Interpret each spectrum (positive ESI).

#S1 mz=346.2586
(60.0812 11%) (C3H10N+)
(69.0702 4%)
(81.0700 2%)
(83.0856 3%)
(85.0285 100%) (C4H5O2+)
(144.1019 4%) (C7H14NO2+)
(145.0495 12%) (C6H9O4+)
(149.1326 4%) (C11H17+)
(167.1430 6%) (C11H19O+)
(269.1747 4%) (C15H25O4+ (C3H11NO lost))
(346.2589 72%) (C18H36NO5+ (precursor))
ID: Fragments are those of a acylcarnitine. Mass fits CAR 11:0;O, C18H35NO5, as [M+H]+. Retention time: 250 s.

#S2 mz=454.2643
(67.0545 7%) (C5H7+)
(69.0702 6%) (C5H9+)
(81.0700 22%) (C6H9+)
(83.0856 16%) (C6H11+)
(95.0854 29%) (C7H11+)
(97.1011 17%) (C7H13+)
(107.0855 7%) (C8H11+)
(109.1011 28%) (C8H13+)
(114.0662 7%)
(123.1168 23%) (C9H15+)
(133.1010 10%) (C10H13+)
(137.0958 7%) (C9H13O+)
(141.0183 7%) (C6H5O4+)
(147.1167 6%) (C11H15+)
(179.1793 22%) (C13H23+)
(189.1636 50%) (C14H21+)
(197.1898 42%) (C13H25O+)
(207.1742 80%) (C14H23O+)
(208.1778 8%)
(225.1848 100%) (C14H25O2+)
(226.1885 8%)
(243.1951 28%) (C14H27O3+)
(261.2057 8%) (C14H29O4+)
(277.1761 13%)
(278.1806 7%)
(279.1563 28%)
(279.1922 10%)
(447.3449 6%)
ID: C20H40NO10+; most likely C20H36O10 as [M+NH4]+. No structure assigned. Retention time: 253 s.

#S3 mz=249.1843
(55.0548 12%) (C4H7+)
(61.0401 14%)
(69.0702 16%) (C5H9+)
(79.0545 13%) (C6H7+)
(81.0700 49%) (C6H9+)
(91.0542 15%) (C7H7+)
(93.0698 28%) (C7H9+)
(95.0854 35%) (C7H11+)
(105.0700 23%) (C8H9+)
(107.0854 35%) (C8H11+)
(109.1010 21%) (C8H13+)
(119.0854 38%) (C9H11+)
(121.1011 53%) (C9H13+)
(133.1011 44%) (C10H13+)
(135.1168 28%) (C10H15+)
(147.1164 18%) (C11H15+)
(149.1325 26%) (C11H17+)
(153.1272 13%) (C10H17O+ (C6H8O lost))
(161.0961 13%) (C11H13O+ (C5H12O lost))
(161.1326 12%) (C12H17+ (C4H8O2 lost))
(175.0754 12%)
(175.1479 15%) (C13H19+ (C3H6O2 lost))
(179.1064 13%) (C11H15O2+ (C5H10 lost))
(189.1637 100%) (C14H21+ (C2H4O2 lost))
(203.1791 20%) (C15H23+ (CH2O2 lost))
(213.1631 22%) (C16H21+ (2 H2O lost))
(231.1739 29%) (C16H23O+ (H2O lost))
(249.1850 71%) (C16H25O2+ (precursor))
ID: The ion is C16H25O2+. Retention time: 263 s.

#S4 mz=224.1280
(55.0183 7%) (C3H3O+)
(55.0547 29%) (C4H7+)
(67.0545 9%) (C5H7+)
(69.0337 5%) (C4H5O+)
(71.0493 4%)
(76.0395 6%) (C2H6NO2+)
(79.0543 75%) (C6H7+)
(81.0699 8%) (C6H9+)
(83.0492 5%) (C5H7O+)
(91.0542 15%) (C7H7+)
(93.0698 100%) (C7H9+)
(94.0731 3%)
(95.0490 8%) (C6H7O+)
(95.0854 3%)
(105.0698 14%) (C8H9+)
(107.0490 9%) (C7H7O+)
(107.0854 17%) (C8H11+)
(121.0649 2%)
(121.1011 49%) (C9H13+)
(122.1043 2%)
(129.0697 2%)
(131.0854 36%) (C10H11+ (C2H7NO3 lost))
(149.0961 27%) (C10H13O+ (C2H5NO2 lost))
(163.1479 2%)
(178.0987 2%)
(178.1224 10%) (C11H16NO+ (CH2O2 lost))
(191.0885 3%)
(224.1284 7%) (C12H18NO3+ (precursor))
ID: The ion is C12H18NO3+. Retention time: 247 s.

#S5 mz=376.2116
(69.0702 3%)
(76.0396 3%)
(81.0700 7%) (C6H9+)
(93.0699 6%) (C7H9+)
(95.0855 7%) (C7H11+)
(97.1011 3%)
(107.0854 6%) (C8H11+)
(109.1010 6%) (C8H13+)
(121.1009 7%) (C9H13+)
(122.0268 9%)
(123.1168 3%)
(130.0499 3%)
(133.1008 6%) (C10H13+)
(135.1164 3%)
(137.0958 3%)
(145.1013 3%)
(149.0962 7%) (C10H13O+)
(159.1169 3%)
(164.0380 5%)
(165.0910 100%) (C10H13O2+)
(166.0941 3%)
(177.0909 10%) (C11H13O2+)
(189.0910 7%) (C12H13O2+)
(191.1075 3%)
(203.1062 20%) (C13H15O2+)
(283.1696 14%) (C19H23O2+ (C2H7NO3 lost))
(301.1789 17%) (C19H25O3+ (C2H5NO2 lost))
(376.2135 7%) (C21H30NO5+ (precursor))
ID: The ion is C21H30NO5+. Retention time: 261 s.

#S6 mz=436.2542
(55.0546 7%) (C4H7+)
(67.0546 7%) (C5H7+)
(69.0702 17%) (C5H9+)
(81.0700 17%) (C6H9+)
(83.0856 16%) (C6H11+)
(93.0699 7%) (C7H9+)
(95.0855 21%) (C7H11+)
(97.1012 23%) (C7H13+)
(107.0855 10%) (C8H11+)
(109.1011 21%) (C8H13+)
(111.1167 11%) (C8H15+)
(119.0854 14%) (C9H11+)
(121.1012 7%) (C9H13+)
(123.1167 19%) (C9H15+)
(133.1011 23%) (C10H13+)
(135.1167 6%) (C10H15+)
(137.0960 8%) (C9H13O+)
(141.0181 17%) (C6H5O4+)
(147.1168 13%) (C11H15+)
(149.1325 7%) (C11H17+)
(151.1116 9%) (C10H15O+)
(161.1324 9%) (C12H17+)
(163.1481 8%) (C12H19+)
(165.1638 15%) (C12H21+)
(189.1637 94%) (C14H21+)
(190.1670 6%)
(207.1743 100%) (C14H23O+)
(225.1850 43%) (C14H25O2+)
ID: C20H38NO9+; most likely C20H34O9 as [M+NH4]+. No structure assigned. Retention time: 264 s.

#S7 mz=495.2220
(85.0284 4%) (C4H5O2+)
(93.0697 5%) (C7H9+)
(95.0853 3%)
(97.1012 4%) (C7H13+)
(107.0857 4%)
(109.1010 4%)
(113.0232 3%)
(125.0959 6%) (C8H13O+)
(137.0960 5%) (C9H13O+)
(149.0960 11%) (C10H13O+)
(165.0910 100%) (C10H13O2+)
(166.0946 4%)
(177.0909 9%) (C11H13O2+)
(189.0907 7%) (C12H13O2+)
(191.1065 4%) (C12H15O2+)
(199.1119 3%)
(203.1065 23%) (C13H15O2+)
(205.1221 5%) (C13H17O2+)
(255.1744 4%) (C18H23O+)
(273.1482 5%) (C17H21O3+)
(273.1846 3%)
(283.1686 24%) (C19H23O2+)
(291.1580 4%)
(301.1790 36%) (C19H25O3+)
(302.1822 3%)
(319.1895 22%) (C19H27O4+)
(320.1935 3%)
(447.3475 2%)
ID: The ion is C25H35O10+. Retention time: 260 s.

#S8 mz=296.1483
(55.0182 5%) (C3H3O+)
(55.0547 47%) (C4H7+)
(61.0400 8%)
(67.0545 6%) (C5H7+)
(69.0337 4%) (C4H5O+)
(71.0494 4%) (C4H7O+)
(79.0543 92%) (C6H7+)
(80.0576 2%)
(81.0699 6%) (C6H9+)
(83.0491 4%)
(84.0444 24%) (C4H6NO+)
(91.0542 15%) (C7H7+)
(93.0698 100%) (C7H9+)
(94.0731 2%)
(95.0491 7%) (C6H7O+)
(102.0549 13%) (C4H8NO2+)
(105.0698 11%) (C8H9+)
(107.0490 7%) (C7H7O+)
(107.0854 12%) (C8H11+)
(119.0854 2%)
(121.1011 40%) (C9H13+)
(122.1041 2%)
(130.0498 38%) (C5H8NO3+)
(131.0854 26%) (C10H11+)
(148.0603 20%) (C5H10NO4+)
(149.0960 24%) (C10H13O+)
(231.1376 2%)
(296.1491 6%) (C15H22NO5+ (precursor))
ID: C15H22NO5+; most likely C15H21NO5 as [M+H]+. No structure assigned. Retention time: 248 s.

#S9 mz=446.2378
(69.0701 12%) (C5H9+)
(81.0700 13%) (C6H9+)
(85.0284 7%) (C4H5O2+)
(93.0698 49%) (C7H9+)
(95.0854 24%) (C7H11+)
(105.0698 13%) (C8H9+)
(107.0854 78%) (C8H11+)
(109.0647 7%) (C7H9O+)
(109.1011 45%) (C8H13+)
(119.0854 22%) (C9H11+)
(121.1011 18%) (C9H13+)
(125.0597 6%) (C7H9O2+)
(133.1010 43%) (C10H13+)
(135.1167 75%) (C10H15+)
(139.0753 7%) (C8H11O2+)
(147.1167 27%) (C11H15+)
(149.1322 7%) (C11H17+)
(161.0961 14%) (C11H13O+)
(161.1325 7%) (C12H17+)
(173.1324 10%) (C13H17+)
(175.1119 6%) (C12H15O+)
(175.1481 13%) (C13H19+)
(179.1065 31%) (C11H15O2+)
(189.1636 100%) (C14H21+)
(190.1668 6%)
(199.1480 8%) (C15H19+)
(217.1587 37%) (C15H21O+)
(235.1691 37%) (C15H23O2+)
ID: C21H36NO9+; most likely C21H32O9 as [M+NH4]+. No structure assigned. Retention time: 247 s.

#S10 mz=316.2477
(60.0812 9%) (C3H10N+)
(71.0858 3%) (C5H11+)
(85.0285 100%) (C4H5O2+)
(85.1012 2%) (C6H13+)
(86.0317 3%)
(137.1324 6%)
(144.1019 2%) (C7H14NO2+)
(257.1745 12%) (C14H25O4+ (C3H9N lost))
(316.2479 37%) (C17H34NO4+ (precursor))
ID: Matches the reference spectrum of CAR 10:0: C17H33NO4, ion [M+H]+. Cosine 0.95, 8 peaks. Retention time: 263 s.

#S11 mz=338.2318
(60.0812 11%) (C3H10N+)
(79.0543 7%) (C6H7+)
(81.0700 5%) (C6H9+)
(85.0285 100%) (C4H5O2+)
(93.0698 7%) (C7H9+)
(107.0854 5%) (C8H11+)
(135.1168 7%) (C10H15+)
(144.1018 3%)
(149.1325 15%) (C11H17+)
(157.0493 3%)
(159.1169 5%) (C12H15+)
(177.1273 6%) (C12H17O+)
(195.1374 2%)
(279.1584 16%) (C16H23O4+ (C3H9N lost))
(338.2321 49%) (C19H32NO4+ (precursor))
ID: Fragments are those of a acylcarnitine. Mass fits CAR 12:3, C19H31NO4, as [M+H]+. Retention time: 256 s.

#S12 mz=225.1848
(55.0547 29%) (C4H7+)
(57.0703 14%) (C4H9+)
(67.0546 51%) (C5H7+)
(69.0702 30%) (C5H9+)
(71.0494 43%) (C4H7O+)
(71.0858 21%) (C5H11+)
(79.0543 22%) (C6H7+)
(81.0700 82%) (C6H9+)
(83.0856 26%) (C6H11+)
(91.0541 11%) (C7H7+)
(93.0698 32%) (C7H9+)
(95.0855 97%) (C7H11+)
(97.1012 25%) (C7H13+)
(105.0699 13%) (C8H9+)
(107.0855 19%) (C8H11+)
(109.1012 65%) (C8H13+)
(119.0855 20%) (C9H11+)
(121.1012 20%) (C9H13+)
(123.1168 31%) (C9H15+)
(133.1010 25%)
(137.0962 10%) (C9H13O+ (C5H12O lost))
(147.1168 13%) (C11H15+ (C3H10O2 lost))
(165.1640 11%) (C12H21+ (C2H4O2 lost))
(178.0975 12%)
(179.1794 15%) (C13H23+ (CH2O2 lost))
(189.1636 40%) (C14H21+ (2 H2O lost))
(197.1899 100%) (C13H25O+ (CO lost))
(207.1745 21%) (C14H23O+ (H2O lost))
ID: The ion is C14H25O2+. Retention time: 253 s.

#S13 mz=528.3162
(81.0700 14%) (C6H9+)
(95.0855 7%) (C7H11+)
(109.1011 6%) (C8H13+)
(133.1010 12%) (C10H13+)
(135.1166 7%) (C10H15+)
(141.0182 36%) (C6H5O4+)
(145.1010 8%) (C11H13+)
(147.1166 8%) (C11H15+)
(149.1324 8%) (C11H17+)
(151.1117 9%) (C10H15O+)
(157.1012 9%) (C12H13+)
(159.0288 8%) (C6H7O5+)
(159.1169 14%) (C12H15+)
(161.1324 7%) (C12H17+)
(173.1324 7%) (C13H17+)
(185.1323 8%) (C14H17+)
(187.1481 5%) (C14H19+)
(199.1479 10%) (C15H19+)
(211.1479 6%) (C16H19+)
(225.1634 6%) (C17H21+)
(253.1944 6%) (C19H25+)
(255.2104 18%) (C19H27+)
(273.2203 9%) (C19H29O+)
(281.2258 81%) (C21H29+)
(282.2289 6%)
(299.2361 100%) (C21H31O+)
(300.2392 11%)
(317.2471 32%) (C21H33O2+)
ID: C27H46NO9+; most likely C27H42O9 as [M+NH4]+. No structure assigned. Likely class: Steroids and steroid derivatives. Retention time: 260 s.

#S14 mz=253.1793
(61.0400 26%)
(69.0701 41%) (C5H9+)
(81.0700 56%) (C6H9+)
(85.0285 100%) (C4H5O2+)
(93.0696 25%) (C7H9+)
(95.0856 46%) (C7H11+)
(97.0649 18%) (C6H9O+)
(105.0699 20%) (C8H9+)
(107.0855 26%) (C8H11+)
(109.1010 35%) (C8H13+)
(115.0755 18%) (C6H11O2+)
(119.0852 28%) (C9H11+)
(121.1012 21%) (C9H13+)
(123.1169 19%) (C9H15+)
(133.1009 66%) (C10H13+)
(135.1162 24%) (C10H15+)
(147.1168 41%) (C11H15+)
(149.1325 43%) (C11H17+)
(173.1325 64%) (C13H17+ (C2H8O3 lost))
(175.1125 22%) (C12H15O+ (C3H10O2 lost))
(175.1478 35%) (C13H19+ (C2H6O3 lost))
(189.1268 23%) (C13H17O+ (C2H8O2 lost))
(189.1636 46%) (C14H21+ (CH2O2 + H2O lost))
(211.1075 47%)
(217.1229 33%)
(217.1585 37%) (C15H21O+ (2 H2O lost))
(235.1334 34%)
(235.1688 75%) (C15H23O2+ (H2O lost))
ID: The ion is C15H25O3+. Retention time: 255 s.

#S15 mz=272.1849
(62.0604 79%) (C2H8NO+)
(67.0545 9%) (C5H7+)
(69.0701 10%) (C5H9+)
(72.0448 7%) (C3H6NO+)
(81.0699 18%) (C6H9+)
(93.0699 11%) (C7H9+)
(95.0854 12%) (C7H11+)
(105.0697 10%) (C8H9+)
(107.0853 11%) (C8H11+)
(109.0646 9%) (C7H9O+)
(119.0857 7%) (C9H11+)
(123.0439 14%) (C7H7O2+)
(133.1010 30%) (C10H13+)
(135.1167 8%) (C10H15+)
(147.1167 32%) (C11H15+)
(149.1322 10%) (C11H17+)
(150.0913 12%)
(151.1118 14%) (C10H15O+)
(165.1273 11%) (C11H17O+)
(175.1117 15%) (C12H15O+ (C2H11NO3 lost))
(182.0964 58%)
(183.1000 14%)
(189.0544 25%)
(193.1222 28%) (C12H17O2+ (C2H9NO2 lost))
(208.1690 11%) (C13H22NO+ (CH2O2 + H2O lost))
(236.1643 100%) (C14H22NO2+ (2 H2O lost))
(254.1746 48%) (C14H24NO3+ (H2O lost))
(272.1854 15%) (C14H26NO4+ (precursor))
ID: The ion is C14H26NO4+. Retention time: 259 s.

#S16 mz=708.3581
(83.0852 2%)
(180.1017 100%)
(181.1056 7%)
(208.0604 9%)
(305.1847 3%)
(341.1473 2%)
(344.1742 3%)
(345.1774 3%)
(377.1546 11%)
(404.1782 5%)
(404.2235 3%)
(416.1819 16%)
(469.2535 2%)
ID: Unknown. Retention time: 251 s.

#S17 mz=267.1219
(81.0700 15%) (C6H9+)
(93.0699 20%) (C7H9+)
(95.0855 12%) (C7H11+)
(105.0698 8%) (C8H9+)
(107.0854 23%) (C8H11+)
(109.0648 12%) (C7H9O+)
(109.1013 8%) (C8H13+)
(119.0856 13%) (C9H11+)
(121.0645 15%) (C8H9O+)
(121.1012 20%) (C9H13+)
(133.1009 9%) (C10H13+)
(135.0806 9%) (C9H11O+)
(147.1169 12%) (C11H15+)
(149.0596 15%) (C9H9O2+)
(149.0960 16%) (C10H13O+)
(153.0543 8%) (C8H9O3+)
(161.0963 14%) (C11H13O+)
(163.1483 12%)
(165.0547 100%) (C9H9O3+)
(189.0909 18%) (C12H13O2+ (C2H6O3 lost))
(193.0496 60%) (C10H9O4+ (C4H10O lost))
(203.1064 26%) (C13H15O2+ (CH2O2 + H2O lost))
(207.1015 50%) (C12H15O3+ (C2H4O2 lost))
(211.0600 50%) (C10H11O5+ (C4H8 lost))
(231.1016 22%) (C14H15O3+ (2 H2O lost))
(231.1374 8%)
(249.1116 9%) (C14H17O4+ (H2O lost))
(267.1217 13%) (C14H19O5+ (precursor))
ID: The ion is C14H19O5+. Retention time: 256 s.

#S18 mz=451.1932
(69.0701 10%) (C5H9+)
(81.0700 12%) (C6H9+)
(83.0856 5%) (C6H11+)
(85.0283 6%) (C4H5O2+)
(95.0854 15%) (C7H11+)
(109.1011 7%) (C8H13+)
(119.0854 6%) (C9H11+)
(121.1010 7%) (C9H13+)
(133.1010 8%) (C10H13+)
(135.1165 7%) (C10H15+)
(137.1328 7%) (C10H17+)
(141.0182 6%) (C6H5O4+)
(151.1118 6%) (C10H15O+)
(161.1326 15%) (C12H17+)
(169.1045 15%)
(175.1481 6%) (C13H19+)
(179.1432 10%) (C12H19O+)
(180.1014 11%)
(193.1586 6%) (C13H21O+)
(211.1147 6%)
(221.1535 12%) (C14H21O2+)
(229.1254 15%)
(257.1515 78%) (C15H22NaO2+)
(258.1570 8%)
(274.1834 7%)
(275.1613 100%) (C15H24NaO3+)
(276.1631 7%)
(433.1832 6%) (C21H30NaO8+ (H2O lost))
ID: C21H32NaO9+; most likely C21H32O9 as [M+Na]+. No structure assigned. Retention time: 248 s.

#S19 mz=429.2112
(61.0400 8%)
(69.0702 5%) (C5H9+)
(81.0699 7%) (C6H9+)
(93.0698 5%) (C7H9+)
(95.0854 9%) (C7H11+)
(105.0698 6%) (C8H9+)
(107.0856 9%) (C8H11+)
(109.1011 6%) (C8H13+)
(114.0661 7%)
(115.0753 8%) (C6H11O2+)
(119.0854 9%) (C9H11+)
(121.0648 13%) (C8H9O+)
(121.1010 6%) (C9H13+)
(133.1010 17%) (C10H13+)
(135.1167 8%) (C10H15+)
(147.1168 8%) (C11H15+)
(149.1325 16%) (C11H17+)
(163.1116 37%) (C11H15O+)
(173.1324 25%) (C13H17+)
(175.1116 37%) (C12H15O+)
(175.1475 10%) (C13H19+)
(189.1636 20%) (C14H21+)
(199.1478 6%) (C15H19+)
(217.1587 100%) (C15H21O+)
(218.1623 7%)
(235.1691 54%) (C15H23O2+)
(253.1777 28%)
(309.2568 7%)
ID: C21H33O9+; most likely C21H32O9 as [M+H]+. No structure assigned. Retention time: 253 s.

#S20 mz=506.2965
(61.0399 9%)
(67.0545 9%) (C5H7+)
(81.0700 12%) (C6H9+)
(93.0697 12%) (C7H9+)
(95.0854 13%) (C7H11+)
(105.0697 6%) (C8H9+)
(107.0855 11%) (C8H11+)
(109.1011 13%) (C8H13+)
(119.0855 6%) (C9H11+)
(121.1009 16%) (C9H13+)
(123.1167 9%) (C9H15+)
(131.0852 10%) (C10H11+)
(133.1010 9%) (C10H13+)
(135.1167 11%) (C10H15+)
(147.1163 6%) (C11H15+)
(149.0961 18%) (C10H13O+)
(149.1327 11%) (C11H17+)
(161.0965 6%) (C11H13O+)
(161.1321 6%) (C12H17+)
(167.1066 27%) (C10H15O2+)
(175.1124 6%) (C12H15O+)
(175.1484 9%) (C13H19+)
(241.1949 12%) (C18H25+)
(259.2049 16%) (C18H27O+)
(277.2155 100%) (C18H29O2+)
(278.2197 6%)
(295.2246 9%)
(330.1715 9%)
ID: C24H44NO10+; most likely C24H40O10 as [M+NH4]+. No structure assigned. Retention time: 249 s.

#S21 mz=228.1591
(55.0547 3%)
(60.0448 19%) (C2H6NO+)
(61.0400 7%)
(67.0545 21%) (C5H7+)
(69.0702 4%)
(74.0238 3%)
(76.0394 4%) (C2H6NO2+)
(81.0700 44%) (C6H9+)
(86.0601 3%)
(86.0964 3%)
(95.0854 3%)
(107.0855 3%)
(109.0648 3%)
(109.1013 4%)
(114.0660 5%)
(123.1167 62%) (C9H15+)
(124.1201 3%)
(133.1012 5%) (C10H13+ (C2H9NO3 lost))
(135.1169 6%) (C10H15+ (C2H7NO3 lost))
(140.1433 100%) (C9H18N+ (C3H4O3 lost))
(141.1465 5%)
(147.1167 4%)
(151.1120 8%) (C10H15O+ (C2H7NO2 lost))
(158.9880 5%)
(163.0029 7%)
(182.1539 30%) (C11H20NO+ (CH2O2 lost))
(186.1487 42%) (C10H20NO2+ (C2H2O lost))
(201.0100 4%)
ID: C12H22NO3+; most likely C12H21NO3 as [M+H]+. No structure assigned. Retention time: 258 s.
Possible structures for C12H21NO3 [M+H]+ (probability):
CCCCCC=CCC(NC(C)=O)C(=O)O (in silico) (0.13)
none of these (0.87)

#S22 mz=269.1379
(81.0699 2%)
(107.0855 4%) (C8H11+)
(121.1011 2%)
(123.0805 2%)
(145.1010 4%)
(149.0961 22%) (C10H13O+)
(163.1115 2%)
(191.1065 6%) (C12H15O2+ (C2H6O3 lost))
(204.1382 3%)
(205.1222 4%) (C13H17O2+ (CH2O2 + H2O lost))
(206.1283 4%)
(207.1016 4%) (C12H15O3+ (C2H6O2 lost))
(209.1172 100%) (C12H17O3+ (C2H4O2 lost))
(210.1205 6%)
(251.1274 12%) (C14H19O4+ (H2O lost))
ID: The ion is C14H21O5+. Retention time: 261 s.

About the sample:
Source: Homo sapiens
Instrument: Q Exactive
Study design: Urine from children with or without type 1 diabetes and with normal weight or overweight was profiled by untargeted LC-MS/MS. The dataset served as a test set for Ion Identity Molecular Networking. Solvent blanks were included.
Clinical group: type 1 diabetes, overweight
Material: urine
Method: C18 RP-UHPLC, positive mode, Q Exactive
Project: IIN - Seed Urine Data
